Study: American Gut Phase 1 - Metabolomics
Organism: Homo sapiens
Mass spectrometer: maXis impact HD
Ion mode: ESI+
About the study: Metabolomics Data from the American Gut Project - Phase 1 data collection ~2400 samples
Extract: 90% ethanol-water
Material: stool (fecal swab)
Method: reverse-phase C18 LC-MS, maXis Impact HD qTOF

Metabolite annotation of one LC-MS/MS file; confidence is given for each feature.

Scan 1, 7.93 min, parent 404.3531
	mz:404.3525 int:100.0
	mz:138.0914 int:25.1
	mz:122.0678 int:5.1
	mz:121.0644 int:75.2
Ion C26H46NO2+, likely [M+H]+ of C26H45NO2; structure open.
Assigned peaks: 121.0644: C8H9O+ | 138.0914: C8H12NO+ | 404.3525: C26H46NO2+ precursor

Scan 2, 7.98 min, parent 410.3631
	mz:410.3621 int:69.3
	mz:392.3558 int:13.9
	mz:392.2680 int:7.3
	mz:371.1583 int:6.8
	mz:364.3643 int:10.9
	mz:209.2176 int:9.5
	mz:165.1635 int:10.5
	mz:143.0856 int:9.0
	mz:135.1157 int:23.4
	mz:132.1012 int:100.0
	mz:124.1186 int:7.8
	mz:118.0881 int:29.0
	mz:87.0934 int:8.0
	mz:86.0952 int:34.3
Ion C25H48NO3+, likely [M+H]+ of C25H47NO3; structure open. Likely class: Carboxylic acids and derivatives.
Assigned peaks: 132.1012: C6H14NO2+ | 135.1157: C10H15+ | 143.0856: C11H11+ | 165.1635: C12H21+ | 410.3621: C25H48NO3+ precursor

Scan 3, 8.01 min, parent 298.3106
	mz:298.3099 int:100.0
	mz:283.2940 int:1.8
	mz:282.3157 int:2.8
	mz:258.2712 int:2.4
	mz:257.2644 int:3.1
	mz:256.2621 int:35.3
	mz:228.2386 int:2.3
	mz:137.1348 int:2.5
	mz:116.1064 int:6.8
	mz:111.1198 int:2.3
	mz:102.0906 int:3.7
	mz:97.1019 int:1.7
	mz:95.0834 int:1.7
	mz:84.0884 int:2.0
Ion C19H40NO+, likely [M+H]+ of C19H39NO; structure open.
Structure candidates for C19H39NO [M+H]+, most likely first: Hexadecanoic acid propylamide, CCCCCCCCCCCCCCCC(=O)NCCC 0.39 | Palmitoylisopropylamide, CCCCCCCCCCCCCCCC(=O)NC(C)C 0.03 | something else 0.58
Assigned peaks: 97.1019: C7H13+ | 102.0906: C5H12NO+ (loss of C14H28) | 116.1064: C6H14NO+ (loss of C13H26) | 256.2621: C16H34NO+ (loss of C3H6)

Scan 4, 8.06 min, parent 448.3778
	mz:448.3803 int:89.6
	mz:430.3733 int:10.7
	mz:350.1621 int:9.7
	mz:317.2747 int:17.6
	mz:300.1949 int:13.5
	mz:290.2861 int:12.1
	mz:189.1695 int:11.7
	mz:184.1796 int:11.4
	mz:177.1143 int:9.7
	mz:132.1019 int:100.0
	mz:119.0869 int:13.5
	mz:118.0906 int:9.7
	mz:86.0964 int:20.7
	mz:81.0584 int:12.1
Composition C28H50NO3+; not identified further. Likely class: Carboxylic acids and derivatives.
Assigned peaks: 86.0964: C5H12N+ | 132.1019: C6H14NO2+ | 448.3803: C28H50NO3+ precursor

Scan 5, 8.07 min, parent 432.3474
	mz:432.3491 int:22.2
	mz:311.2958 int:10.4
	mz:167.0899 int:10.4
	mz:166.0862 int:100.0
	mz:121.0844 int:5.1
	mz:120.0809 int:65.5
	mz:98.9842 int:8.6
Level 2: C27H45NO3 | [M+H]+ | CCCCCCCCCCCCCCCCCC(=O)NC(Cc1ccccc1)C(=O)O Chain, branch and double-bond positions are not determined.
Assigned peaks: 120.0809: C8H10N+ | 166.0862: C9H12NO2+ | 432.3491: C27H46NO3+ precursor

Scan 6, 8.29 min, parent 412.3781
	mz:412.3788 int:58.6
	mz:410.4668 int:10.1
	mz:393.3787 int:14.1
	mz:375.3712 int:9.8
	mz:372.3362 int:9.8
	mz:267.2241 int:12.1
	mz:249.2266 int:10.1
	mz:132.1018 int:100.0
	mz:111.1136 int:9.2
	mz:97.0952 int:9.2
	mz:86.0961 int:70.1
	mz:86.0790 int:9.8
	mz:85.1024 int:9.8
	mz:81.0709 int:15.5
Ion C25H50NO3+, likely [M+H]+ of C25H49NO3; structure open.
Assigned peaks: 86.0961: C5H12N+ | 132.1018: C6H14NO2+ | 412.3788: C25H50NO3+ precursor

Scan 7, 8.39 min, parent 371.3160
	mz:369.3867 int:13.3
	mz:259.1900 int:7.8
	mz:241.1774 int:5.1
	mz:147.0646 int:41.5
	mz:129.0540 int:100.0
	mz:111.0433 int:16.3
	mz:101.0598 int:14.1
Formula C22H42O4, ion [M+H]+. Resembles Di(2-ethylhexyl) adipate (CCCCC(CC)COC(=O)CCCCC(=O)OCC(CC)CCCC) but not peak for peak; possibly an isomer.
Assigned peaks: 101.0598: C5H9O2+ | 111.0433: C6H7O2+ | 129.0540: C6H9O3+ | 147.0646: C6H11O4+ | 259.1900: C14H27O4+ (loss of C8H16)

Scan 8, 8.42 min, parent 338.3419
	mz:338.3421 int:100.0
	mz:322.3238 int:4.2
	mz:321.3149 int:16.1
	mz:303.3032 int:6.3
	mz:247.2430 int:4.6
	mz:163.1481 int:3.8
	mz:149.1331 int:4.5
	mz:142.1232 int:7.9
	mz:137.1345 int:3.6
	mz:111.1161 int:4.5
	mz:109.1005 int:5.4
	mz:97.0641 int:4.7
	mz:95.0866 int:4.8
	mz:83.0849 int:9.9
Ion C22H44NO+, likely [M+H]+ of C22H43NO; structure open.
Assigned peaks: 83.0849: C6H11+ | 97.0641: C6H9O+ | 109.1005: C8H13+ | 111.1161: C8H15+ | 142.1232: C8H16NO+ (loss of C14H28) | 149.1331: C11H17+ (loss of C11H27NO) | 163.1481: C12H19+ (loss of C10H25NO) | 303.3032: C22H39+ (loss of H2O + NH3) | 321.3149: C22H41O+ (loss of NH3) | 338.3421: C22H44NO+ precursor

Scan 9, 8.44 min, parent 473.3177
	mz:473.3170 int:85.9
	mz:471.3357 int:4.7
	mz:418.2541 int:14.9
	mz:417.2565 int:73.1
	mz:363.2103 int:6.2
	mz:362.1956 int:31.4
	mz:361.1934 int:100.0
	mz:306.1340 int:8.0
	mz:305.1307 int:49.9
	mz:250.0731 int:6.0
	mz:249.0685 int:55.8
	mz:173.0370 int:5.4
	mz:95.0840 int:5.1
Ion C29H46O3P+, likely [M+H]+ of C29H45O3P; structure open. Likely class: Benzene and substituted derivatives.
Structure candidates for C29H45O3P [M+H]+, most likely first: CC(C)(C)c1ccc(OP(C)(=O)Oc2ccc(C(C)(C)C)cc2C(C)(C)C)c(C(C)(C)C)c1 0.25 | bis(2,4-ditert-butylphenyl) methyl phosphite, COP(Oc1ccc(C(C)(C)C)cc1C(C)(C)C)Oc1ccc(C(C)(C)C)cc1C(C)(C)C 0.14 | Cc1cc(C(C)(C)C)c(OP(O)Oc2ccc(C(C)(C)C)cc2C(C)(C)C)c(C(C)(C)C)c1 0.11 | something else 0.50
Assigned peaks: 305.1307: C17H22O3P+ (loss of C12H24) | 361.1934: C21H30O3P+ (loss of C8H16) | 417.2565: C25H38O3P+ (loss of C4H8) | 473.3170: C29H46O3P+ precursor

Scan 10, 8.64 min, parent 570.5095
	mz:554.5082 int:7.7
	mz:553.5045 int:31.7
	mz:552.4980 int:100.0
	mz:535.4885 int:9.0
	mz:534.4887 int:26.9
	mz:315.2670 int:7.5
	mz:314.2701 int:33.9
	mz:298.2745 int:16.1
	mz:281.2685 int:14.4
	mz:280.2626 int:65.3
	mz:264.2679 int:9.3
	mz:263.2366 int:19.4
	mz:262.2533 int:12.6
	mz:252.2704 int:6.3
Ion C34H68NO5+, likely [M+H]+ of C34H67NO5; structure open. Likely class: Sphingolipids.
Assigned peaks: 262.2533: C18H32N+ | 263.2366: C18H31O+ | 264.2679: C18H34N+ | 280.2626: C18H34NO+ | 298.2745: C18H36NO2+ | 534.4887: C34H64NO3+ (loss of 2 H2O) | 552.4980: C34H66NO4+ (loss of H2O)

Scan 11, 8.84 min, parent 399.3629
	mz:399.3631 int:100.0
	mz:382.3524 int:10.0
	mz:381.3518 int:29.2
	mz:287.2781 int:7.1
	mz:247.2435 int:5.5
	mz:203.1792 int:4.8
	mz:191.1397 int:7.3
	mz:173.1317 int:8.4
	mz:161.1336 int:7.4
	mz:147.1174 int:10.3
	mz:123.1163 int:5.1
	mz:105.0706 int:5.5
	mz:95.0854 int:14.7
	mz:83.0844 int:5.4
Composition C28H47O+; not identified further.
Structure candidates for C28H46O [M+H]+, most likely first: Dihydrotachysterol, CC1CCC(O)CC1=CC=C1CCCC2(C)C1CCC2C(C)C=CC(C)C(C)C 0.25 | campesta-7,22E-dien-3beta-ol, CC(C)C(C)C=CC(C)C1CCC2C3=CCC4CC(O)CCC4(C)C3CCC21C 0.12 | episterol, C=C(CCC(C)C1CCC2C3=CCC4CC(O)CCC4(C)C3CCC21C)C(C)C 0.08 | fecosterol, C=C(CCC(C)C1CCC2C3=C(CCC21C)C1(C)CCC(O)CC1CC3)C(C)C 0.06 | 4alpha-methyl-5alpha-cholest-7-en-3-one, CC(C)CCCC(C)C1CCC2C3=CCC4C(C)C(=O)CCC4(C)C3CCC21C 0.04 | something else 0.45
Assigned peaks: 83.0844: C6H11+ | 95.0854: C7H11+ | 105.0706: C8H9+ | 123.1163: C9H15+ | 147.1174: C11H15+ | 173.1317: C13H17+ | 203.1792: C15H23+ (loss of C13H24O) | 381.3518: C28H45+ (loss of H2O) | 399.3631: C28H47O+ precursor

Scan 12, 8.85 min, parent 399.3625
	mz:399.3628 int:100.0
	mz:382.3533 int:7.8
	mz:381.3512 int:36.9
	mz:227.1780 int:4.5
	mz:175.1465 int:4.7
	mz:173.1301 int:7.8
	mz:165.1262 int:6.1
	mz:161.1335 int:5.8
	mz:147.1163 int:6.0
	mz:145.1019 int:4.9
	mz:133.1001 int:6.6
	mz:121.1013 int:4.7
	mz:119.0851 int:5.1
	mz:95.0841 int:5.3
Composition C28H47O+; not identified further.
Structure candidates for C28H46O [M+H]+, most likely first: campesta-7,22E-dien-3beta-ol, CC(C)C(C)C=CC(C)C1CCC2C3=CCC4CC(O)CCC4(C)C3CCC21C 0.25 | 24-Methylenecholesterol, C=C(CCC(C)C1CCC2C3CC=C4CC(O)CCC4(C)C3CCC12C)C(C)C 0.11 | ergosta-5,7-dien-3betabeta-ol, CC(C)C(C)CCC(C)C1CCC2C3=CC=C4CC(O)CCC4(C)C3CCC21C 0.10 | something else 0.54
Assigned peaks: 119.0851: C9H11+ | 121.1013: C9H13+ | 133.1001: C10H13+ | 145.1019: C11H13+ | 147.1163: C11H15+ | 165.1262: C11H17O+ | 381.3512: C28H45+ (loss of H2O) | 399.3628: C28H47O+ precursor

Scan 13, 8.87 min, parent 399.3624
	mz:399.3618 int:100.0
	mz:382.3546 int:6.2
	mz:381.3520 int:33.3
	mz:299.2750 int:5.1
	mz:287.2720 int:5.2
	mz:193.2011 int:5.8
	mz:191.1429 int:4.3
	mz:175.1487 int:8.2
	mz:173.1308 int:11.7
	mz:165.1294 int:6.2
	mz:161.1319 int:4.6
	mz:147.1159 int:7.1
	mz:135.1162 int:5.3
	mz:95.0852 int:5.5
Composition C28H47O+; not identified further.
Structure candidates for C28H46O [M+H]+, most likely first: campesta-7,22E-dien-3beta-ol, CC(C)C(C)C=CC(C)C1CCC2C3=CCC4CC(O)CCC4(C)C3CCC21C 0.25 | Dihydrotachysterol, CC1CCC(O)CC1=CC=C1CCCC2(C)C1CCC2C(C)C=CC(C)C(C)C 0.16 | 6-methylprevitamin D, CC(=CC1=CCCC2(C)C1CCC2C(C)CCCC(C)C)C1=C(C)CCC(O)C1 0.08 | something else 0.51
Assigned peaks: 95.0852: C7H11+ | 135.1162: C10H15+ | 147.1159: C11H15+ | 161.1319: C12H17+ | 175.1487: C13H19+ | 191.1429: C13H19O+ | 287.2720: C21H35+ (loss of C7H12O) | 381.3520: C28H45+ (loss of H2O) | 399.3618: C28H47O+ precursor

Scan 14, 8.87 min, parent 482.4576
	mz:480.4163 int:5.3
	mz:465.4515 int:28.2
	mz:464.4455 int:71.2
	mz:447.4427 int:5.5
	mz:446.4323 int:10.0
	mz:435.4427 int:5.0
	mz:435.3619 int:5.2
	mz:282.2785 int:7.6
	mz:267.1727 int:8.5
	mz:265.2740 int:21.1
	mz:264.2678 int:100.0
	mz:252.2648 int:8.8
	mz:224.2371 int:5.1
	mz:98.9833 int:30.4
Level 3: Cer 18:1;O2/12:0 | C30H59NO3 | [M+H]+.
Assigned peaks: 224.2371: C15H30N+ | 264.2678: C18H34N+ | 282.2785: C18H36NO+ | 464.4455: C30H58NO2+ (loss of H2O)

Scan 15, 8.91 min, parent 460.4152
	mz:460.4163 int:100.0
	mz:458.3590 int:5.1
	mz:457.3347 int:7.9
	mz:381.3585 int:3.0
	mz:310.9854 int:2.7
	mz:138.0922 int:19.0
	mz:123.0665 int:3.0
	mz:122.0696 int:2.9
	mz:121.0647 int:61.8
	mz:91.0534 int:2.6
Composition C30H54NO2+; not identified further.
Assigned peaks: 91.0534: C7H7+ | 121.0647: C8H9O+ | 460.4163: C30H54NO2+ precursor

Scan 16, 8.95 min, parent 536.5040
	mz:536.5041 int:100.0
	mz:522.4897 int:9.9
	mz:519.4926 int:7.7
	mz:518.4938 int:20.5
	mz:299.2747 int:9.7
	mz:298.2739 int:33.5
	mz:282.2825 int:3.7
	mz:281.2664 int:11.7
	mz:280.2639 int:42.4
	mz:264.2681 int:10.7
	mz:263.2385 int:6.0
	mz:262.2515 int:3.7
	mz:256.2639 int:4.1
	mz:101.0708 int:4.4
Ion C34H66NO3+, likely [M+H]+ of C34H65NO3; structure open.
Assigned peaks: 256.2639: C16H34NO+ | 262.2515: C18H32N+ | 264.2681: C18H34N+ | 280.2639: C18H34NO+ | 298.2739: C18H36NO2+ | 518.4938: C34H64NO2+ (loss of H2O) | 536.5041: C34H66NO3+ precursor

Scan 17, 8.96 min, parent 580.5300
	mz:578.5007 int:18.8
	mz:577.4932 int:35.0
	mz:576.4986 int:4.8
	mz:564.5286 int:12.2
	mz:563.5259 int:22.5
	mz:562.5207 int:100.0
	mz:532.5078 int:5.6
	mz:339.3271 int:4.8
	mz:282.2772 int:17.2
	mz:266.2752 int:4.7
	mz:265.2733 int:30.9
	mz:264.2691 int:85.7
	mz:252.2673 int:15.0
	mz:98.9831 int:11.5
Ion C36H70NO4+, likely [M+H]+ of C36H69NO4; structure open. Likely class: Sphingolipids.
Assigned peaks: 252.2673: C17H34N+ | 264.2691: C18H34N+ | 532.5078: C35H66NO2+ (loss of CH4O2) | 562.5207: C36H68NO3+ (loss of H2O)

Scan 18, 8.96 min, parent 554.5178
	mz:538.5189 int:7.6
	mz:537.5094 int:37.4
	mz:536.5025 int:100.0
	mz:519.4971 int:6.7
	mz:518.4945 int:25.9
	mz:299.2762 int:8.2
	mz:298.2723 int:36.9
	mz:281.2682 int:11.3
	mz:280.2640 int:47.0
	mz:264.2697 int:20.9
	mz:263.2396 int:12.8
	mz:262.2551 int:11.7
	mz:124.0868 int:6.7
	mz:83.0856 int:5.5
Lipid Cer 34:1;O3 (C34H67NO4, [M+H]+); chains and positions are not fixed.
Assigned peaks: 83.0856: C6H11+ | 280.2640: C18H34NO+ | 518.4945: C34H64NO2+ (loss of 2 H2O) | 536.5025: C34H66NO3+ (loss of H2O)

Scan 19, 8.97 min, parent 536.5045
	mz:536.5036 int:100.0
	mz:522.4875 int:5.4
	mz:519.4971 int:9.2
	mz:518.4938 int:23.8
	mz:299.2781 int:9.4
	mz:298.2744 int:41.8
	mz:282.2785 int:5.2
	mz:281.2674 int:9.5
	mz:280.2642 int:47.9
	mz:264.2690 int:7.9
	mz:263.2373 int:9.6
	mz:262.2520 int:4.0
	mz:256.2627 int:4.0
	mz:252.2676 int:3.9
Composition C34H66NO3+; not identified further. May be an in-source fragment of 18.
Assigned peaks: 252.2676: C17H34N+ | 256.2627: C16H34NO+ | 262.2520: C18H32N+ | 263.2373: C18H31O+ | 264.2690: C18H34N+ | 280.2642: C18H34NO+ | 282.2785: C18H36NO+ | 298.2744: C18H36NO2+ | 518.4938: C34H64NO2+ (loss of H2O) | 522.4875: C33H64NO3+ (loss of CH2) | 536.5036: C34H66NO3+ precursor

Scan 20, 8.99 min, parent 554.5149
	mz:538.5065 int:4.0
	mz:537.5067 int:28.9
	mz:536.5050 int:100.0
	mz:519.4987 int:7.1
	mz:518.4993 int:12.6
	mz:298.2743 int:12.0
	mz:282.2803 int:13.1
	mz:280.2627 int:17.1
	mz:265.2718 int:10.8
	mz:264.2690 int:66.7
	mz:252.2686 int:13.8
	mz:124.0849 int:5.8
Lipid Cer 34:1;O3 (C34H67NO4, [M+H]+); chains and positions are not fixed.
Assigned peaks: 252.2686: C17H34N+ | 264.2690: C18H34N+ | 280.2627: C18H34NO+ | 298.2743: C18H36NO2+ | 536.5050: C34H66NO3+ (loss of H2O)

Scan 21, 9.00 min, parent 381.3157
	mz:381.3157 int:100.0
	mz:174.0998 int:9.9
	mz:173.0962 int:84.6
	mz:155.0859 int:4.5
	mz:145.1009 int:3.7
Ion formula probably C27H41O+.
Assigned peaks: 145.1009: C11H13+ | 155.0859: C12H11+ | 173.0962: C12H13O+ | 381.3157: C27H41O+ precursor

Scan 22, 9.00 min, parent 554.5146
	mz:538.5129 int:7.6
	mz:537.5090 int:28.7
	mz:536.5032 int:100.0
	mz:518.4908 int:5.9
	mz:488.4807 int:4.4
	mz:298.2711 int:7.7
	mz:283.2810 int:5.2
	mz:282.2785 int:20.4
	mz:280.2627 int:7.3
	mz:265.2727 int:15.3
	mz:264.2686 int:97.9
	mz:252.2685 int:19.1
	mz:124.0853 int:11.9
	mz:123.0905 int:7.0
Ion C34H68NO4+, likely [M+H]+ of C34H67NO4; structure open.
Assigned peaks: 252.2685: C17H34N+ | 264.2686: C18H34N+ | 280.2627: C18H34NO+ | 282.2785: C18H36NO+ | 488.4807: C33H62NO+ (loss of CH6O3) | 518.4908: C34H64NO2+ (loss of 2 H2O) | 536.5032: C34H66NO3+ (loss of H2O)

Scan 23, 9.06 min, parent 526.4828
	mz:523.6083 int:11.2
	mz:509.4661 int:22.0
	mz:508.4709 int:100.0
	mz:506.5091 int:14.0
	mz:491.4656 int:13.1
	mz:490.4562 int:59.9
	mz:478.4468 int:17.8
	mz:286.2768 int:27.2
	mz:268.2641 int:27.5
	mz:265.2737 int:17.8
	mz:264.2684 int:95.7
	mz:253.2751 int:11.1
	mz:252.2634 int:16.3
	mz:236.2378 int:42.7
Composition C32H64NO4+; not identified further.
Assigned peaks: 236.2378: C16H30N+ | 264.2684: C18H34N+ | 268.2641: C17H34NO+ | 508.4709: C32H62NO3+ (loss of H2O)

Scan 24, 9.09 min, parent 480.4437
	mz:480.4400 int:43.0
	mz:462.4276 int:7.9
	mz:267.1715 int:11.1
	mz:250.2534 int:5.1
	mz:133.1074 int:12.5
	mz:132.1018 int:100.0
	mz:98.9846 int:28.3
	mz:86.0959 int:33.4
Ion C30H58NO3+, likely [M+H]+ of C30H57NO3; structure open. Likely class: Carboxylic acids and derivatives.
Assigned peaks: 86.0959: C5H12N+ | 132.1018: C6H14NO2+ | 250.2534: C17H32N+ | 480.4400: C30H58NO3+ precursor

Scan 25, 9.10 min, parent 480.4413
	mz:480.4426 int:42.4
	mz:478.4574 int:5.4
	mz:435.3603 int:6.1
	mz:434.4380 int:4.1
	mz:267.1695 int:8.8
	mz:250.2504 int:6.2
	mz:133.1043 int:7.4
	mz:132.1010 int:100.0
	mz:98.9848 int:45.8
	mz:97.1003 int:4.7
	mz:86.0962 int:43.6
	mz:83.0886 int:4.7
Ion C30H58NO3+, likely [M+H]+ of C30H57NO3; structure open.
Assigned peaks: 86.0962: C5H12N+ | 97.1003: C7H13+ | 132.1010: C6H14NO2+ | 480.4426: C30H58NO3+ precursor

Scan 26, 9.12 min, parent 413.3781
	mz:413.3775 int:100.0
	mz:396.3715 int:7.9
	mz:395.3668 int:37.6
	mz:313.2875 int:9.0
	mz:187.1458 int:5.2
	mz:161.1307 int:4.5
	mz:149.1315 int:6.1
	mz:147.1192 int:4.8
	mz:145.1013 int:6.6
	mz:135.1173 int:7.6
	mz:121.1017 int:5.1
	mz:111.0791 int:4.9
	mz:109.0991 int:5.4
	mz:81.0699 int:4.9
Composition C29H49O+; not identified further.
Structure candidates for C29H48O [M+H]+, most likely first: 24-Methylenelophenol, C=C(CCC(C)C1CCC2C3=CCC4C(C)C(O)CCC4(C)C3CCC21C)C(C)C 0.09 | C=CCC(C)CCCC(C)C1CCC2C3CC=C4CC(O)CCC4(C)C3CCC12C 0.06 | something else 0.85
Assigned peaks: 81.0699: C6H9+ | 121.1017: C9H13+ | 135.1173: C10H15+ | 145.1013: C11H13+ | 149.1315: C11H17+ | 313.2875: C23H37+ (loss of C6H12O) | 395.3668: C29H47+ (loss of H2O) | 413.3775: C29H49O+ precursor

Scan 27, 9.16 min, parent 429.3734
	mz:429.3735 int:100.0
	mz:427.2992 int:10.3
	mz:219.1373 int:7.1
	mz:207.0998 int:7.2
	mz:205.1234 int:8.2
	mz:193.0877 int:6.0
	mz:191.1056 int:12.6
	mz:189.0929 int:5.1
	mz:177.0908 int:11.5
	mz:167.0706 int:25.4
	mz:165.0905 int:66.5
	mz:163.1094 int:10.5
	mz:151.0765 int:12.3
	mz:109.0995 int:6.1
Composition C29H49O2+; not identified further.
Assigned peaks: 165.0905: C10H13O2+ | 177.0908: C11H13O2+ | 191.1056: C12H15O2+ | 219.1373: C14H19O2+ | 429.3735: C29H49O2+ precursor

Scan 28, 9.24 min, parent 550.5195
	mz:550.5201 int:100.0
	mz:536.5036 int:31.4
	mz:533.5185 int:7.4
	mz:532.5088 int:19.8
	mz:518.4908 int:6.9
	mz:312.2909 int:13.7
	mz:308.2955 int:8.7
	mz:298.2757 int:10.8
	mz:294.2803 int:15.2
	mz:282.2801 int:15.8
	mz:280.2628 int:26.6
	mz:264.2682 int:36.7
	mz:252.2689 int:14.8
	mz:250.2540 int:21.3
[M+H]+ of Cer 35:2;O2, C35H67NO3 (rule-based lipid annotation).
Assigned peaks: 252.2689: C17H34N+ | 264.2682: C18H34N+ | 280.2628: C18H34NO+ | 308.2955: C20H38NO+ | 518.4908: C34H64NO2+ (loss of CH4O) | 532.5088: C35H66NO2+ (loss of H2O) | 536.5036: C34H66NO3+ (loss of CH2) | 550.5201: C35H68NO3+ precursor

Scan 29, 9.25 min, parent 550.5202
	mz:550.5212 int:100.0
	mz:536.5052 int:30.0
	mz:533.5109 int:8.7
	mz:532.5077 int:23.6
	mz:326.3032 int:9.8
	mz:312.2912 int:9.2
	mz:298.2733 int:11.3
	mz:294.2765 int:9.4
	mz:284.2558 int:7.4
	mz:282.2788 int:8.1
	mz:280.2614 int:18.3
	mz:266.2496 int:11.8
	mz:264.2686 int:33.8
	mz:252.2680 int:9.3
Level 3: Cer 18:1;O2/17:1 | C35H67NO3 | [M+H]+.
Assigned peaks: 252.2680: C17H34N+ | 264.2686: C18H34N+ | 282.2788: C18H36NO+ | 298.2733: C18H36NO2+ | 532.5077: C35H66NO2+ (loss of H2O) | 536.5052: C34H66NO3+ (loss of CH2) | 550.5212: C35H68NO3+ precursor

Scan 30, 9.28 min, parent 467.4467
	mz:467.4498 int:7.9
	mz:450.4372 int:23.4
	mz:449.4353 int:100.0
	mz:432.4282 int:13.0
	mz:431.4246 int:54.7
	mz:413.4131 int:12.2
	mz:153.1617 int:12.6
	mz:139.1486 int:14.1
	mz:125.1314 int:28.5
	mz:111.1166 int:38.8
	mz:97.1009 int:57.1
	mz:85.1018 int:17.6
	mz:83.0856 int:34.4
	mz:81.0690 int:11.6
Ion C30H59O3+, likely [M+H]+ of C30H58O3; structure open.
Assigned peaks: 81.0690: C6H9+ | 83.0856: C6H11+ | 85.1018: C6H13+ | 97.1009: C7H13+ | 111.1166: C8H15+ | 125.1314: C9H17+ | 139.1486: C10H19+ | 413.4131: C30H53+ (loss of 3 H2O) | 431.4246: C30H55O+ (loss of 2 H2O) | 449.4353: C30H57O2+ (loss of H2O) | 467.4498: C30H59O3+ precursor
